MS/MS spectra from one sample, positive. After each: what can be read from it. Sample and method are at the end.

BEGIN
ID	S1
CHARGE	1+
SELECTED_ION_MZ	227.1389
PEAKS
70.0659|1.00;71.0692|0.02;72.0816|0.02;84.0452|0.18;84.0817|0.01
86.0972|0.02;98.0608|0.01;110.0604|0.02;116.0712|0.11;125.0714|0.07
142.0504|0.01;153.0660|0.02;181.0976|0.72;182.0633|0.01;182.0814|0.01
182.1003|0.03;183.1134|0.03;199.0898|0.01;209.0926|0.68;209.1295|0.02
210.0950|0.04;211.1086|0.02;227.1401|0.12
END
Likely formula C11H18N2O3 ([M+H]+, ion C11H19N2O3+). Likely class: Carboxylic acids and derivatives. (p = 0.91). RT 338 s.
Peaks: m/z 227.1401 precursor | m/z 181.0976 C9H13N2O2+ (loss of C2H6O) | m/z 125.0714 C6H9N2O+ | m/z 116.0712 C5H10NO2+ | m/z 84.0452 C4H6NO+ | m/z 70.0659 C4H8N+

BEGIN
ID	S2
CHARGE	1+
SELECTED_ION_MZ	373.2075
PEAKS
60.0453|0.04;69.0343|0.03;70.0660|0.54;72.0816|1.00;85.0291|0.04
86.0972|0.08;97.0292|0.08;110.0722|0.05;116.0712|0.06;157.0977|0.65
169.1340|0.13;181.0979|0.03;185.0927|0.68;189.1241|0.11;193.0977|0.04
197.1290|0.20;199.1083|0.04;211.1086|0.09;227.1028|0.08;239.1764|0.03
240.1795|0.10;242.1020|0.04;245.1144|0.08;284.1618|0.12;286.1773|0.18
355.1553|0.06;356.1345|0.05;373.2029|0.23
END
Likely formula C16H28N4O6 ([M+H]+, ion C16H29N4O6+). Likely class: Polypeptides. (p = 1.00). RT 339 s.
Candidates for C16H28N4O6 [M+H]+, with the chance of each: CC(NC(=O)C(NC(=O)C1CCCN1C(=O)C(N)CO)C(C)C)C(=O)O (in silico), p=18% | none of these, p=82%
Peaks: m/z 286.1773 C13H24N3O4+ (loss of C3H5NO2) | m/z 284.1618 C13H22N3O4+ (loss of C3H7NO2) | m/z 245.1144 C10H17N2O5+ | m/z 227.1028 C10H15N2O4+ | m/z 211.1086 C10H15N2O3+ | m/z 197.1290 C10H17N2O2+ | m/z 193.0977 C10H13N2O2+ | m/z 189.1241 C8H17N2O3+ | m/z 185.0927 C8H13N2O3+ | m/z 169.1340 C9H17N2O+ | m/z 157.0977 C7H13N2O2+ | m/z 116.0712 C5H10NO2+ | m/z 110.0722 C5H8N3+ | m/z 97.0292 C5H5O2+ | m/z 86.0972 C5H12N+ | m/z 85.0291 C4H5O2+ | m/z 72.0816 C4H10N+ | m/z 70.0660 C4H8N+

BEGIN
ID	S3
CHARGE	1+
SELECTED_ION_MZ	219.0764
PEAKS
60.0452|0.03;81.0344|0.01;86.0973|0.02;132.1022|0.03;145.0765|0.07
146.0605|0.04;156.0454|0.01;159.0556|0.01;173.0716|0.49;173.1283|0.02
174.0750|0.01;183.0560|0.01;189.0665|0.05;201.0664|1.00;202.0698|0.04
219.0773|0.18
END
Likely formula C11H10N2O3 ([M+H]+, ion C11H11N2O3+). (p = 0.95). RT 339 s.
Peaks: m/z 219.0773 precursor | m/z 201.0664 C11H9N2O2+ (loss of H2O) | m/z 189.0665 C10H9N2O2+ (loss of CH2O) | m/z 173.0716 C10H9N2O+ (loss of CH2O2) | m/z 146.0605 C9H8NO+ (loss of C2H3NO2) | m/z 145.0765 C9H9N2+ (loss of C2H2O3)

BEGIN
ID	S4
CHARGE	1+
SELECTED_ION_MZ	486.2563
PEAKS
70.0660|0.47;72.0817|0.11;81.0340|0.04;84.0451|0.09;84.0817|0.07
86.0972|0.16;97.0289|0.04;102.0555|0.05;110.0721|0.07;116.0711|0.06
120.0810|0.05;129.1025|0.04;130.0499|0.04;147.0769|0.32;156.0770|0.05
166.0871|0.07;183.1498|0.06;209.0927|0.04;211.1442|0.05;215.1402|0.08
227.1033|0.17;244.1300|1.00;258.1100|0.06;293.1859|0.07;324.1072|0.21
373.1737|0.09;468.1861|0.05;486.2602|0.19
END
Likely formula C21H35N5O8 ([M+H]+, ion C21H36N5O8+). (p = 0.99). RT 339 s.
Peaks: m/z 486.2602 precursor | m/z 373.1737 C15H25N4O7+ | m/z 324.1072 C13H16N4O6+• | m/z 258.1100 C10H16N3O5+ | m/z 244.1300 C10H18N3O4+ | m/z 227.1033 C10H15N2O4+ | m/z 215.1402 C10H19N2O3+ | m/z 211.1442 C11H19N2O2+ | m/z 209.0927 C10H13N2O3+ | m/z 183.1498 C10H19N2O+ | m/z 166.0871 C9H12NO2+ | m/z 156.0770 C6H10N3O2+ | m/z 147.0769 C5H11N2O3+ | m/z 129.1025 C6H13N2O+ | m/z 120.0810 C8H10N+ | m/z 116.0711 C5H10NO2+ | m/z 110.0721 C5H8N3+ | m/z 102.0555 C4H8NO2+ | m/z 97.0289 C5H5O2+ | m/z 86.0972 C5H12N+ | m/z 84.0817 C5H10N+ | m/z 84.0451 C4H6NO+ | m/z 81.0340 C5H5O+ | m/z 72.0817 C4H10N+ | m/z 70.0660 C4H8N+

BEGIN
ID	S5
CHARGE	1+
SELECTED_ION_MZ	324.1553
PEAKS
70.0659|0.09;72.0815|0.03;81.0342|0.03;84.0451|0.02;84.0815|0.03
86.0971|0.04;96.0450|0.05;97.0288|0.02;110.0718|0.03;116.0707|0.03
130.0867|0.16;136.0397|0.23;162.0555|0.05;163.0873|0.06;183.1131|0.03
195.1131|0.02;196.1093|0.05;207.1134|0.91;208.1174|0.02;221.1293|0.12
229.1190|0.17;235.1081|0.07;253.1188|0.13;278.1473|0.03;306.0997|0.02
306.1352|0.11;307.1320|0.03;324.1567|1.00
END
Ion formula C15H22N3O5+; adduct and structure open. (p = 0.93). RT 340 s.
Peaks: m/z 324.1567 precursor | m/z 253.1188 C12H17N2O4+ (loss of C3H5NO) | m/z 235.1081 C12H15N2O3+ (loss of C3H7NO2) | m/z 229.1190 C10H17N2O4+ (loss of C5H5NO) | m/z 221.1293 C12H17N2O2+ | m/z 207.1134 C11H15N2O2+ | m/z 196.1093 C9H14N3O2+ | m/z 163.0873 C9H11N2O+ | m/z 162.0555 C9H8NO2+ | m/z 136.0397 C7H6NO2+ | m/z 130.0867 C6H12NO2+ | m/z 96.0450 C5H6NO+ | m/z 86.0971 C5H12N+ | m/z 70.0659 C4H8N+

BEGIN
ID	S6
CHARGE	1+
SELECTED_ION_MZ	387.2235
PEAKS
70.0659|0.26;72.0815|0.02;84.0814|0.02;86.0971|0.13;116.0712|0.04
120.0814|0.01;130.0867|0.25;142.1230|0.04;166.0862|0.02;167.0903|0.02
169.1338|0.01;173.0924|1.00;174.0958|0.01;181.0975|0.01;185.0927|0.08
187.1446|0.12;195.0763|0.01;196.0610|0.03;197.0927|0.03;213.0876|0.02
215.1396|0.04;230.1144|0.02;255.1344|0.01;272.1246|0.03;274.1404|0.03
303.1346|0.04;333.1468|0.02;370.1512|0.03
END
Likely formula C17H30N4O6 ([M+H]+, ion C17H31N4O6+). (p = 0.97). RT 340 s.
Peaks: m/z 215.1396 C10H19N2O3+ | m/z 187.1446 C9H19N2O2+ | m/z 185.0927 C8H13N2O3+ | m/z 173.0924 C7H13N2O3+ | m/z 142.1230 C8H16NO+ | m/z 130.0867 C6H12NO2+ | m/z 116.0712 C5H10NO2+ | m/z 86.0971 C5H12N+ | m/z 70.0659 C4H8N+

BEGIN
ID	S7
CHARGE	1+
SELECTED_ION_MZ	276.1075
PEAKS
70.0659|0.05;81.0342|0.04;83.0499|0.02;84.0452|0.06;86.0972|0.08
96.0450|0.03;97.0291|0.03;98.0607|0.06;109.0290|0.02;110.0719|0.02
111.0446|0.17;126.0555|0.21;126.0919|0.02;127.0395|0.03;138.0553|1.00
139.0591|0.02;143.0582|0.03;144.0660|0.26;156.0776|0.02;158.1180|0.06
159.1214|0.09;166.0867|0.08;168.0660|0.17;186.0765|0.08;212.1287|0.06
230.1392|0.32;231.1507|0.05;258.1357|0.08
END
Ion formula C11H18NO7+; adduct and structure open. (p = 0.99). RT 341 s.
Candidates, with the chance of each: CC(O)=NC1C2OCC(O2)C(O)C1OC(C)C(=O)O as [M+H]+, p=18% | N-Acetylmuramic Acid, CC(=O)NC1C(O)OC(CO)C(O)C1OC(C)C(=O)O as [M+H-H2O]+, p=16% | none of these, p=66%
Peaks: m/z 186.0765 C8H12NO4+ (loss of C3H6O3) | m/z 168.0660 C8H10NO3+ | m/z 166.0867 C9H12NO2+ | m/z 158.1180 C8H16NO2+ | m/z 144.0660 C6H10NO3+ | m/z 138.0553 C7H8NO2+ | m/z 126.0555 C6H8NO2+ | m/z 111.0446 C6H7O2+ | m/z 98.0607 C5H8NO+ | m/z 86.0972 C5H12N+ | m/z 84.0452 C4H6NO+ | m/z 70.0659 C4H8N+

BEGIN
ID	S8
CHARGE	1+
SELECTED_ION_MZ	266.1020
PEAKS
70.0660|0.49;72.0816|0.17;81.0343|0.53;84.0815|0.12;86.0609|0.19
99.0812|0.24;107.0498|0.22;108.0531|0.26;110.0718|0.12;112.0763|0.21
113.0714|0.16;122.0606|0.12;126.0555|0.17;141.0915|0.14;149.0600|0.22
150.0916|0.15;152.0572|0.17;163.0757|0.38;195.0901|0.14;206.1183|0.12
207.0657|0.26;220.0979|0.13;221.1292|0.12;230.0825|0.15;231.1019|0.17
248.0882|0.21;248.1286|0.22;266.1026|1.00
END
Ion formula C13H16NO5+; adduct and structure open. (p = 0.92). RT 341 s.
Candidates for C13H15NO5 [M+H]+, with the chance of each: CC12C=CC3(O1)C(C(=O)N1CCCOC13)C2C(=O)O, p=12% | 2-(diacetylamino)-3-(4-hydroxyphenyl)propanoic acid, CC(=O)N(C(C)=O)C(Cc1ccc(O)cc1)C(=O)O, p=10% | O=C(O)CCCNC(=O)C(=O)Cc1ccc(O)cc1 (in silico), p=8% | none of these, p=70%
Peaks: m/z 266.1026 precursor | m/z 230.0825 C13H12NO3+ (loss of 2 H2O) | m/z 220.0979 C12H14NO3+ (loss of CH2O2) | m/z 207.0657 C11H11O4+ (loss of C2H5NO) | m/z 195.0901 C10H13NO3+• | m/z 163.0757 C10H11O2+ | m/z 150.0916 C9H12NO+ | m/z 149.0600 C9H9O2+ | m/z 141.0915 C8H13O2+ | m/z 126.0555 C6H8NO2+ | m/z 122.0606 C7H8NO+ | m/z 112.0763 C6H10NO+ | m/z 107.0498 C7H7O+ | m/z 99.0812 C6H11O+ | m/z 86.0609 C4H8NO+ | m/z 84.0815 C5H10N+ | m/z 81.0343 C5H5O+ | m/z 72.0816 C4H10N+ | m/z 70.0660 C4H8N+

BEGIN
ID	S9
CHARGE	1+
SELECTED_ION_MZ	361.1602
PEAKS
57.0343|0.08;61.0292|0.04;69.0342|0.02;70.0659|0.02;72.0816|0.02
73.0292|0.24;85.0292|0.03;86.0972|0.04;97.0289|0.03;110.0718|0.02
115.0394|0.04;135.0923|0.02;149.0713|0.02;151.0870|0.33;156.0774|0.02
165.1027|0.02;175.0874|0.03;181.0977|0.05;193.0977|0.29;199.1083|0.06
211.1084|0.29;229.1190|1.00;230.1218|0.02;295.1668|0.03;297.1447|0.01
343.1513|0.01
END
Tentative composition C15H25N2O8+. (p = 0.56). RT 341 s.
Peaks: m/z 229.1190 C10H17N2O4+ | m/z 211.1084 C10H15N2O3+ | m/z 199.1083 C9H15N2O3+ | m/z 193.0977 C10H13N2O2+ | m/z 181.0977 C9H13N2O2+ | m/z 151.0870 C8H11N2O+ | m/z 115.0394 C5H7O3+ | m/z 73.0292 C3H5O2+ | m/z 61.0292 C2H5O2+ | m/z 57.0343 C3H5O+

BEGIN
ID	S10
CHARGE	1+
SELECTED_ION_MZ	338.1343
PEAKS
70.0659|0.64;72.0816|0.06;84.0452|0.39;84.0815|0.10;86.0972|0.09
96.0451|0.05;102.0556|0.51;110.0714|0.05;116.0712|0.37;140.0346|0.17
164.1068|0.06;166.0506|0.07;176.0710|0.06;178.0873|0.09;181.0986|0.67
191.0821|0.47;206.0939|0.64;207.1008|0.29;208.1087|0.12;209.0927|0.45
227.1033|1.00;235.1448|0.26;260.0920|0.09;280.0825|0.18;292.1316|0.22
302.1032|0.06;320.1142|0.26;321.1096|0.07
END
Ion formula C15H20N3O6+; adduct and structure open. (p = 0.98). RT 342 s.
Peaks: m/z 321.1096 C15H17N2O6+ (loss of NH3) | m/z 280.0825 C13H14NO6+ (loss of C2H6N2) | m/z 260.0920 C14H14NO4+ (loss of CH6N2O2) | m/z 235.1448 C13H19N2O2+ | m/z 227.1033 C10H15N2O4+ | m/z 209.0927 C10H13N2O3+ | m/z 208.1087 C10H14N3O2+ | m/z 207.1008 C10H13N3O2+• | m/z 206.0939 C10H12N3O2+ | m/z 191.0821 C10H11N2O2+ | m/z 181.0986 C9H13N2O2+ | m/z 178.0873 C10H12NO2+ | m/z 176.0710 C10H10NO2+ | m/z 166.0506 C8H8NO3+ | m/z 164.1068 C10H14NO+ | m/z 140.0346 C6H6NO3+ | m/z 116.0712 C5H10NO2+ | m/z 110.0714 C5H8N3+ | m/z 102.0556 C4H8NO2+ | m/z 96.0451 C5H6NO+ | m/z 86.0972 C5H12N+ | m/z 84.0815 C5H10N+ | m/z 84.0452 C4H6NO+ | m/z 72.0816 C4H10N+ | m/z 70.0659 C4H8N+

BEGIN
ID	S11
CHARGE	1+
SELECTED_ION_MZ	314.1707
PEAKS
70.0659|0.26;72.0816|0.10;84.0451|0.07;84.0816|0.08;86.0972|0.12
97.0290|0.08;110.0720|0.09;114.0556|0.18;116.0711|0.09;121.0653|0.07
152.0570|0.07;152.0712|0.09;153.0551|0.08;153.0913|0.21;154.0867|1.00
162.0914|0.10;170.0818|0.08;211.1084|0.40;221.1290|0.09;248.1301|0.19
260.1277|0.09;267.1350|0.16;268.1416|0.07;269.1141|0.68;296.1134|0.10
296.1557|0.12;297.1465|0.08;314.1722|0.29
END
Ion formula C14H24N3O5+; adduct and structure open. (p = 0.95). RT 342 s.
Peaks: m/z 314.1722 precursor | m/z 297.1465 C14H21N2O5+ (loss of NH3) | m/z 269.1141 C12H17N2O5+ (loss of C2H7N) | m/z 267.1350 C13H19N2O4+ (loss of CH5NO) | m/z 221.1290 C12H17N2O2+ (loss of C2H7NO3) | m/z 211.1084 C10H15N2O3+ | m/z 170.0818 C8H12NO3+ | m/z 162.0914 C10H12NO+ | m/z 154.0867 C8H12NO2+ | m/z 153.0913 C9H13O2+ | m/z 153.0551 C8H9O3+ | m/z 152.0712 C8H10NO2+ | m/z 121.0653 C8H9O+ | m/z 116.0711 C5H10NO2+ | m/z 114.0556 C5H8NO2+ | m/z 110.0720 C5H8N3+ | m/z 97.0290 C5H5O2+ | m/z 86.0972 C5H12N+ | m/z 84.0816 C5H10N+ | m/z 84.0451 C4H6NO+ | m/z 72.0816 C4H10N+ | m/z 70.0659 C4H8N+

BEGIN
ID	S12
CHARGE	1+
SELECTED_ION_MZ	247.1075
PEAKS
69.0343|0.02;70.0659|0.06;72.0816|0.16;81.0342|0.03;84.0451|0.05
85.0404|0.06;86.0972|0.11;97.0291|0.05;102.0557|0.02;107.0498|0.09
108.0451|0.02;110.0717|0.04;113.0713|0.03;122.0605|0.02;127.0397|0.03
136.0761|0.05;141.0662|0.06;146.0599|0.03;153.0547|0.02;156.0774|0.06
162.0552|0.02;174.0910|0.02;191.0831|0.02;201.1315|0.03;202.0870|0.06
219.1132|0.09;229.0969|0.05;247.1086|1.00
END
Likely formula C13H14N2O3 ([M+H]+, ion C13H15N2O3+). (p = 0.71). RT 342 s.
Peaks: m/z 247.1086 precursor | m/z 219.1132 C12H15N2O2+ (loss of CO) | m/z 202.0870 C12H12NO2+ (loss of CH3NO) | m/z 191.0831 C10H11N2O2+ (loss of C3H4O) | m/z 162.0552 C9H8NO2+ (loss of C4H7NO) | m/z 153.0547 C8H9O3+ (loss of C5H6N2) | m/z 146.0599 C9H8NO+ | m/z 141.0662 C6H9N2O2+ | m/z 136.0761 C8H10NO+ | m/z 127.0397 C6H7O3+ | m/z 122.0605 C7H8NO+ | m/z 113.0713 C5H9N2O+ | m/z 108.0451 C6H6NO+ | m/z 107.0498 C7H7O+ | m/z 102.0557 C4H8NO2+ | m/z 97.0291 C5H5O2+ | m/z 85.0404 C3H5N2O+ | m/z 84.0451 C4H6NO+ | m/z 81.0342 C5H5O+ | m/z 72.0816 C4H10N+ | m/z 70.0659 C4H8N+ | m/z 69.0343 C4H5O+

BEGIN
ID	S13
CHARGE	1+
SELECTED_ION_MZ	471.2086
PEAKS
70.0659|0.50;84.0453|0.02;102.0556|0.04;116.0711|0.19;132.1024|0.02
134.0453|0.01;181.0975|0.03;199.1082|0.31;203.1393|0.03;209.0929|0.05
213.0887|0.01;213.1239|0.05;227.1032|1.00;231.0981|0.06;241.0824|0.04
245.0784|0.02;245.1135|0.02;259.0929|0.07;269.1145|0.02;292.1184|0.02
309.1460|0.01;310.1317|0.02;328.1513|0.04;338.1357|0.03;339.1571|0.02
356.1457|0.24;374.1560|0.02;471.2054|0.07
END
Likely formula C20H30N4O9 ([M+H]+, ion C20H31N4O9+). Likely class: Polypeptides. (p = 1.00). RT 343 s.
Peaks: m/z 471.2054 precursor | m/z 356.1457 C15H22N3O7+ | m/z 259.0929 C10H15N2O6+ | m/z 231.0981 C9H15N2O5+ | m/z 227.1032 C10H15N2O4+ | m/z 213.1239 C10H17N2O3+ | m/z 209.0929 C10H13N2O3+ | m/z 199.1082 C9H15N2O3+ | m/z 116.0711 C5H10NO2+ | m/z 70.0659 C4H8N+

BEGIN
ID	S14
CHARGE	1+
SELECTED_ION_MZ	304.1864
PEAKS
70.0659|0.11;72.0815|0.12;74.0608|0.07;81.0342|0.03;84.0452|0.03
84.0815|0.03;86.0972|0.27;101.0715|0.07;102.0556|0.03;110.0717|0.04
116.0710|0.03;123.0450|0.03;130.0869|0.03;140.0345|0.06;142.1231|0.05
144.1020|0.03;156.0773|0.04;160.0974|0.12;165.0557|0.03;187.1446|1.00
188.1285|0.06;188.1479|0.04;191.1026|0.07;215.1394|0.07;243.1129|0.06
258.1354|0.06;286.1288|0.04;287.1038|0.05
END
Likely formula C13H25N3O5 ([M+H]+, ion C13H26N3O5+). Likely class: Polypeptides. (p = 0.95). RT 343 s.
Candidates for C13H25N3O5 [M+H]+, with the chance of each: Thr-Leu-Ala, CC(C)CC(NC(=O)C(N)C(C)O)C(=O)NC(C)C(=O)O, p=29% | Thr-Ile-Ala, CCC(C)C(NC(=O)C(N)C(C)O)C(=O)NC(C)C(=O)O, p=12% | none of these, p=59%
Peaks: m/z 258.1354 C12H20NO5+ (loss of CH6N2) | m/z 215.1394 C10H19N2O3+ (loss of C3H7NO2) | m/z 191.1026 C7H15N2O4+ | m/z 188.1285 C9H18NO3+ | m/z 187.1446 C9H19N2O2+ | m/z 160.0974 C7H14NO3+ | m/z 142.1231 C8H16NO+ | m/z 140.0345 C6H6NO3+ | m/z 110.0717 C5H8N3+ | m/z 101.0715 C4H9N2O+ | m/z 86.0972 C5H12N+ | m/z 74.0608 C3H8NO+ | m/z 72.0815 C4H10N+ | m/z 70.0659 C4H8N+

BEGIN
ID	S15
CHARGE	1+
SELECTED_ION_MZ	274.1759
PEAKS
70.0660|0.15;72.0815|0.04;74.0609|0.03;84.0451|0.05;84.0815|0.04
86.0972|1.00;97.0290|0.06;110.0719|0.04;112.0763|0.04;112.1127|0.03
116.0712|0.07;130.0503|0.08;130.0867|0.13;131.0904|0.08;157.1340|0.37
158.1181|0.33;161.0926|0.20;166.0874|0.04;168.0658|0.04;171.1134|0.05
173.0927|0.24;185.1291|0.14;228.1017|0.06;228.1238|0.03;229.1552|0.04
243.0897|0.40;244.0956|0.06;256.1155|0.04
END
Likely formula C12H23N3O4 ([M+H]+, ion C12H24N3O4+). (p = 0.98). RT 343 s.
Peaks: m/z 229.1552 C11H21N2O3+ (loss of CH3NO) | m/z 185.1291 C9H17N2O2+ (loss of C3H7NO2) | m/z 173.0927 C7H13N2O3+ | m/z 171.1134 C8H15N2O2+ | m/z 166.0874 C9H12NO2+ | m/z 161.0926 C6H13N2O3+ | m/z 158.1181 C8H16NO2+ | m/z 157.1340 C8H17N2O+ | m/z 130.0867 C6H12NO2+ | m/z 130.0503 C5H8NO3+ | m/z 116.0712 C5H10NO2+ | m/z 112.0763 C6H10NO+ | m/z 97.0290 C5H5O2+ | m/z 86.0972 C5H12N+ | m/z 84.0815 C5H10N+ | m/z 84.0451 C4H6NO+ | m/z 70.0660 C4H8N+

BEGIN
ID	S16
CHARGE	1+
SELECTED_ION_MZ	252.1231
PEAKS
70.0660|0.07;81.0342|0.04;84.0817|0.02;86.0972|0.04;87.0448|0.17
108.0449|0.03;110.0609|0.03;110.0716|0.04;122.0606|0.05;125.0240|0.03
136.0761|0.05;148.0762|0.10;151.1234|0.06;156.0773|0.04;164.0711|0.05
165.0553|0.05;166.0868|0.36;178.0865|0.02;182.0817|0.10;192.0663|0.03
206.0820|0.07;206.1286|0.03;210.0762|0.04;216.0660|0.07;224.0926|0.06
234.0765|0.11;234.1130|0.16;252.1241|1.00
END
Ion formula C13H18NO4+; adduct and structure open. (p = 1.00). RT 344 s.
Peaks: m/z 252.1241 precursor | m/z 234.1130 C13H16NO3+ (loss of H2O) | m/z 224.0926 C11H14NO4+ (loss of C2H4) | m/z 210.0762 C10H12NO4+ (loss of C3H6) | m/z 206.0820 C11H12NO3+ (loss of C2H6O) | m/z 192.0663 C10H10NO3+ (loss of C3H8O) | m/z 182.0817 C9H12NO3+ (loss of C4H6O) | m/z 178.0865 C10H12NO2+ (loss of C3H6O2) | m/z 166.0868 C9H12NO2+ (loss of C4H6O2) | m/z 165.0553 C9H9O3+ (loss of C4H9NO) | m/z 164.0711 C9H10NO2+ (loss of C4H8O2) | m/z 148.0762 C9H10NO+ | m/z 136.0761 C8H10NO+ | m/z 125.0240 C6H5O3+ | m/z 122.0606 C7H8NO+ | m/z 110.0609 C6H8NO+ | m/z 108.0449 C6H6NO+ | m/z 87.0448 C4H7O2+ | m/z 86.0972 C5H12N+ | m/z 84.0817 C5H10N+ | m/z 81.0342 C5H5O+ | m/z 70.0660 C4H8N+

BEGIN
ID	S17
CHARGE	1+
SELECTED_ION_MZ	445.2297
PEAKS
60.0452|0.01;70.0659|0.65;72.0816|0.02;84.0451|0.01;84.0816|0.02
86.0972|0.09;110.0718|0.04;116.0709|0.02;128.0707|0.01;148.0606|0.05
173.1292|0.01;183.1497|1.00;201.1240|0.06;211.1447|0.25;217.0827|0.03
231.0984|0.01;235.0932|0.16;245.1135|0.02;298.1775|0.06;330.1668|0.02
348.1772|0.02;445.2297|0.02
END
Likely formula C19H32N4O8 ([M+H]+, ion C19H33N4O8+). Likely class: Polypeptides. (p = 0.99). RT 344 s.
Peaks: m/z 445.2297 precursor | m/z 298.1775 C14H24N3O4+ | m/z 235.0932 C8H15N2O6+ | m/z 211.1447 C11H19N2O2+ | m/z 201.1240 C9H17N2O3+ | m/z 183.1497 C10H19N2O+ | m/z 148.0606 C5H10NO4+ | m/z 110.0718 C5H8N3+ | m/z 86.0972 C5H12N+ | m/z 70.0659 C4H8N+

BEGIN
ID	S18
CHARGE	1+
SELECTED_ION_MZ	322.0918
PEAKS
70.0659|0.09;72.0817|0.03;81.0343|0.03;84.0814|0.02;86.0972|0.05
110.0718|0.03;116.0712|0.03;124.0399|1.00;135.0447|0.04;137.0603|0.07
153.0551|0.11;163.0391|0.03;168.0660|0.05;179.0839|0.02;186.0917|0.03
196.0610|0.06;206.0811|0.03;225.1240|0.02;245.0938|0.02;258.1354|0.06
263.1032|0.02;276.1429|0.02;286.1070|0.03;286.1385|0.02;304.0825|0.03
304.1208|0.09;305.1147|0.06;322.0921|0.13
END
Tentative composition C15H16NO7+. (p = 0.84). RT 344 s.
Peaks: m/z 322.0921 precursor | m/z 196.0610 C9H10NO4+ | m/z 168.0660 C8H10NO3+ | m/z 153.0551 C8H9O3+ | m/z 137.0603 C8H9O2+ | m/z 135.0447 C8H7O2+ | m/z 124.0399 C6H6NO2+ | m/z 70.0659 C4H8N+

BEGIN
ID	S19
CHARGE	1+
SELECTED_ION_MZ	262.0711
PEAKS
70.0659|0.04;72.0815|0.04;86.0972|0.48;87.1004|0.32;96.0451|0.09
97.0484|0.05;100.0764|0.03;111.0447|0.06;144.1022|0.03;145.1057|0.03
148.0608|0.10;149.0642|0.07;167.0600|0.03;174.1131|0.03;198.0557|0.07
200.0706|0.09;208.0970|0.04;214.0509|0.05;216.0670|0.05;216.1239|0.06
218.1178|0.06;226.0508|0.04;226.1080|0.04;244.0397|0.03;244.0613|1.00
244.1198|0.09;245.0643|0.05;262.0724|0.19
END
Likely formula C13H11NO5 ([M+H]+, ion C13H12NO5+). (p = 0.95). RT 345 s.
Peaks: m/z 262.0724 precursor | m/z 244.0613 C13H10NO4+ (loss of H2O) | m/z 226.0508 C13H8NO3+ (loss of 2 H2O) | m/z 216.0670 C12H10NO3+ (loss of CH2O2) | m/z 214.0509 C12H8NO3+ (loss of CH4O2) | m/z 200.0706 C12H10NO2+ (loss of CH2O3) | m/z 198.0557 C12H8NO2+ (loss of CH2O2 + H2O) | m/z 111.0447 C6H7O2+ | m/z 96.0451 C5H6NO+

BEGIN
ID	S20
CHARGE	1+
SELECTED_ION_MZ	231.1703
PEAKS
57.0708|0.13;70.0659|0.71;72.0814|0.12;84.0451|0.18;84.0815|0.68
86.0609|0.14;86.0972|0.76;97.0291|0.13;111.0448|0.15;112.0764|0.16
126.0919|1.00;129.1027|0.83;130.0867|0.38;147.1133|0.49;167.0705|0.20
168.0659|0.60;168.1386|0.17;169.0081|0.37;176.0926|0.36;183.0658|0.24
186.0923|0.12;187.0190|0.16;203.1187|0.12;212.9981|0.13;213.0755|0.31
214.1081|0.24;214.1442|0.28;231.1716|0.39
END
Ion formula C11H23N2O3+; adduct and structure open. Likely class: Carboxylic acids and derivatives. (p = 0.99). RT 345 s.
Peaks: m/z 231.1716 precursor | m/z 214.1442 C11H20NO3+ (loss of NH3) | m/z 168.1386 C10H18NO+ (loss of CH5NO2) | m/z 147.1133 C6H15N2O2+ (loss of C5H8O) | m/z 130.0867 C6H12NO2+ | m/z 129.1027 C6H13N2O+ | m/z 126.0919 C7H12NO+ | m/z 112.0764 C6H10NO+ | m/z 111.0448 C6H7O2+ | m/z 97.0291 C5H5O2+ | m/z 86.0972 C5H12N+ | m/z 86.0609 C4H8NO+ | m/z 84.0815 C5H10N+ | m/z 84.0451 C4H6NO+ | m/z 72.0814 C4H10N+ | m/z 70.0659 C4H8N+ | m/z 57.0708 C4H9+

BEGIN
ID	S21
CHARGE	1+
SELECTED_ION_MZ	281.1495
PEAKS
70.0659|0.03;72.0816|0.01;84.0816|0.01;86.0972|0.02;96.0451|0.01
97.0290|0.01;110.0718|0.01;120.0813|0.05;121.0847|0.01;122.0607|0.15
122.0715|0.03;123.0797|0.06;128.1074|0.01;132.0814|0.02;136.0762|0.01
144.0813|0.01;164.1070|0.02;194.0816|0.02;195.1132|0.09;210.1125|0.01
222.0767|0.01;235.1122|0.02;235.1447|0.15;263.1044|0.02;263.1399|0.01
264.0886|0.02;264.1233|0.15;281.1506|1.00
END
Ion formula C14H21N2O4+; adduct and structure open. Likely class: Carboxylic acids and derivatives. (p = 0.99). RT 346 s.
Peaks: m/z 281.1506 precursor | m/z 264.1233 C14H18NO4+ (loss of NH3) | m/z 263.1399 C14H19N2O3+ (loss of H2O) | m/z 235.1447 C13H19N2O2+ (loss of CH2O2) | m/z 222.0767 C11H12NO4+ (loss of C3H9N) | m/z 210.1125 C11H16NO3+ (loss of C3H5NO) | m/z 195.1132 C10H15N2O2+ (loss of C4H6O2) | m/z 194.0816 C10H12NO3+ (loss of C4H9NO) | m/z 164.1070 C10H14NO+ | m/z 144.0813 C10H10N+ | m/z 136.0762 C8H10NO+ | m/z 132.0814 C9H10N+ | m/z 128.1074 C7H14NO+ | m/z 122.0607 C7H8NO+ | m/z 120.0813 C8H10N+ | m/z 97.0290 C5H5O2+ | m/z 96.0451 C5H6NO+ | m/z 86.0972 C5H12N+ | m/z 84.0816 C5H10N+ | m/z 72.0816 C4H10N+ | m/z 70.0659 C4H8N+

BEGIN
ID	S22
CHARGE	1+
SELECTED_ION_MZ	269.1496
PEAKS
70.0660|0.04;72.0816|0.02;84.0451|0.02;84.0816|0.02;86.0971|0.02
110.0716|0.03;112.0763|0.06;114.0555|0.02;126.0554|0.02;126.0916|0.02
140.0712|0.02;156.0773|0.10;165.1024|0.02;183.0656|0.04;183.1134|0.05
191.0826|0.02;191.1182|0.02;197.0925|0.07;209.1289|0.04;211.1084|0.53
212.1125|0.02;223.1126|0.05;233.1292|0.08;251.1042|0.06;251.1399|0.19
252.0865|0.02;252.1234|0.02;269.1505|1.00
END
Ion formula C13H21N2O4+; adduct and structure open. (p = 1.00). RT 346 s.
Peaks: m/z 269.1505 precursor | m/z 251.1399 C13H19N2O3+ (loss of H2O) | m/z 233.1292 C13H17N2O2+ (loss of 2 H2O) | m/z 211.1084 C10H15N2O3+ (loss of C3H6O) | m/z 209.1289 C11H17N2O2+ (loss of C2H4O2) | m/z 197.0925 C9H13N2O3+ (loss of C4H8O) | m/z 191.1182 C11H15N2O+ (loss of C2H6O3) | m/z 191.0826 C10H11N2O2+ (loss of C3H10O2) | m/z 183.1134 C9H15N2O2+ (loss of C4H6O2) | m/z 183.0656 C9H11O4+ (loss of C4H10N2) | m/z 114.0555 C5H8NO2+ | m/z 112.0763 C6H10NO+ | m/z 86.0971 C5H12N+ | m/z 70.0660 C4H8N+

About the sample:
Source given for the study: cereal vinegar sediment (food)
MS platform: Q Exactive HF-X
Material: cereal vinegar sediment
Method: positive mode, HSS T3, Q Exactive HF-X
Extract: 80% methanol
Title: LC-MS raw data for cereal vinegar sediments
Tags: cereal vinegar sediment, LC-MS
